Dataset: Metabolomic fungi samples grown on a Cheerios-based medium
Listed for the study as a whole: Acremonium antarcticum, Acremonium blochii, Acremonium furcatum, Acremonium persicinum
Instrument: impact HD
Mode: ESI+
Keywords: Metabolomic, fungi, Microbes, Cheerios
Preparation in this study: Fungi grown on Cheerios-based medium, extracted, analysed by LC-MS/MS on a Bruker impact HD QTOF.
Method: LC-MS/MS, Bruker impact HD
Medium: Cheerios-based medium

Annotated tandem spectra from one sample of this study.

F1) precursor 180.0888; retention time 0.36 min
{180.089, 100} [C7H10N5O+ precursor], {149.046, 88} [C6H5N4O+ (CH5N lost)], {167.057, 86}, {124.051, 57} [C5H6N3O+ (C2H4N2 lost)], {123.067, 28}, {163.062, 22} [C7H7N4O+ (NH3 lost)], {148.063, 19}, {142.062, 18}, {94.041, 8}, {150.049, 8}, {121.053, 7}, {168.060, 7}, {165.066, 6}, {96.056, 5}, {125.053, 5}, {164.066, 3}, {80.025, 2}
Likely formula C7H9N5O ([M+H]+, ion C7H10N5O+).
Candidates for C7H9N5O [M+H]+, with the chance of each: 2-imino-1,3-dimethyl-7H-purin-6-one, Cn1c(=O)c2[nH]cnc2n(C)c1=N, p=10% | 1-methyl-2-(methylamino)-7H-purin-6-one, CNc1nc2nc[nH]c2c(=O)n1C, p=3% | something else, p=87%

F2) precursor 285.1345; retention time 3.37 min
{207.066, 100} [C11H11O4+ (C3H10O2 lost)], {181.087, 19} [C10H13O3+ (C4H8O3 lost)], {225.077, 14} [C11H13O5+ (C3H8O lost)], {208.070, 11}, {205.087, 11} [C12H13O3+ (C2H8O3 lost)], {249.113, 9} [C14H17O4+ (2 H2O lost)], {223.098, 9}, {192.042, 5}, {177.092, 3}, {231.103, 3}, {149.060, 3}
Likely formula C14H20O6 ([M+H]+, ion C14H21O6+).
Candidates for C14H20O6 [M+H]+, with the chance of each: COc1cc(OC)c(C(=O)CC(C)O)c(O)c1CCO (in silico), p=13% | something else, p=87%

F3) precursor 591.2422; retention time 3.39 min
{307.117, 100}, {289.107, 24} [C16H17O5+], {308.118, 16}, {309.128, 14}, {307.151, 13}, {323.142, 10}, {305.135, 9} [C15H22NaO5+], {321.100, 8} [C9H21O12+], {293.132, 7} [C23H17+], {123.042, 7}, {249.112, 6} [C14H17O4+], {309.166, 6}, {263.087, 6}, {269.137, 5}, {290.115, 5}, {183.065, 4} [C9H11O4+], {223.097, 4} [C12H15O4+], {237.106, 4}, {253.102, 4}, {283.121, 4}, {251.130, 4}, {279.122, 4}
Likely formula C14H20O6 ([2M+Na]+, ion C28H40NaO12+). Another ion of the same compound would help confirm this.

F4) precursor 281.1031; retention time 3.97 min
{235.098, 100} [C13H15O4+ (CH2O2 lost)], {207.066, 26} [C11H11O4+ (C3H6O2 lost)], {207.102, 21} [C12H15O3+ (C2H2O3 lost)], {181.087, 11} [C10H13O3+ (C4H4O3 lost)], {236.103, 9}, {193.087, 9}, {219.064, 7} [C12H11O4+ (C2H6O2 lost)], {263.092, 6} [C14H15O5+ (H2O lost)], {220.072, 5}, {217.085, 5} [C13H13O3+ (CH2O2 + H2O lost)], {151.076, 4}, {177.091, 4}, {208.071, 3}, {208.107, 3}, {147.082, 3}, {175.076, 3}, {139.078, 2}, {123.082, 2}, {205.088, 2}, {179.076, 2}, {91.056, 2}, {137.096, 2}
Ion formula probably C14H17O6+.

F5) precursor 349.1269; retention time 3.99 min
{272.069, 100}, {299.056, 47}, {287.093, 29} [C16H15O5+ (C2H6O2 lost)], {273.074, 18}, {257.045, 16}, {284.032, 10}, {300.058, 9}, {271.062, 9} [C15H11O5+ (C3H10O2 lost)], {244.074, 7}, {228.042, 6}, {229.049, 6} [C13H9O4+ (C5H12O3 lost)], {243.067, 6}, {255.065, 6} [C15H11O4+ (C3H10O3 lost)], {256.074, 5}, {288.097, 4}, {227.070, 3}, {258.049, 3}, {285.034, 2}, {201.053, 2}
Likely formula C18H20O7 ([M+H]+, ion C18H21O7+).

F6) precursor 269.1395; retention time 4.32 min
{233.118, 100} [C14H17O3+ (2 H2O lost)], {203.071, 53} [C12H11O3+ (C2H10O2 lost)], {218.095, 48}, {251.129, 25} [C14H19O4+ (H2O lost)], {163.076, 14} [C10H11O2+ (C4H10O3 lost)], {147.081, 14} [C10H11O+ (C4H10O4 lost)], {179.071, 13}, {234.122, 12}, {203.108, 12}, {204.076, 9}, {205.123, 8} [C13H17O2+ (CH2O2 + H2O lost)], {219.098, 8}, {177.092, 7} [C11H13O2+ (C3H8O3 lost)], {193.050, 6}, {191.071, 6} [C11H11O3+ (C3H10O2 lost)], {201.092, 6} [C13H13O2+ (CH8O3 lost)], {188.084, 5}, {160.089, 5}, {193.087, 5} [C11H13O3+ (C3H8O2 lost)], {117.071, 5} [C9H9+ (C5H12O5 lost)], {173.060, 5} [C11H9O2+ (C3H12O3 lost)], {202.099, 5}
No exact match. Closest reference: Phomalone, CCCC(=O)c1c(OC)cc(O)c(CCO)c1O ([M+H]+ 255.1227), shifted by +14.0157 (+CH2). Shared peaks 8, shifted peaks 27. So [M+H]+ of C14H20O5. Likely change: one more CH2 (methylated form or homolog). The scaffold is a hypothesis.

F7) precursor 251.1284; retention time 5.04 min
{203.071, 100} [C12H11O3+ (C2H8O lost)], {233.118, 83} [C14H17O3+ (H2O lost)], {218.093, 62}, {179.071, 25}, {163.076, 24} [C10H11O2+ (C4H8O2 lost)], {147.081, 22} [C10H11O+ (C4H8O3 lost)], {203.106, 17}, {251.127, 16} [C14H19O4+ precursor], {177.092, 16}, {117.071, 16} [C9H9+ (C5H10O4 lost)], {204.076, 15}, {175.077, 14}, {205.122, 13} [C13H17O2+ (CH2O2 lost)], {159.083, 11}, {202.101, 11}, {234.123, 11}, {145.065, 10} [C10H9O+ (C4H10O3 lost)], {193.083, 10}, {161.059, 9} [C10H9O2+ (C4H10O2 lost)], {133.063, 9}, {136.090, 9}, {105.071, 9}
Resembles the [M+H]+ spectrum of 1-(3-ethyl-2,4-dihydroxy-6-methoxyphenyl)butan-1-one (CCCC(=O)c1c(OC)cc(O)c(CC)c1O, m/z 239.1278); the precursor differs by +C. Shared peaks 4, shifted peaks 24. Formula C14H18O4, [M+H]+. The scaffold is a hypothesis.
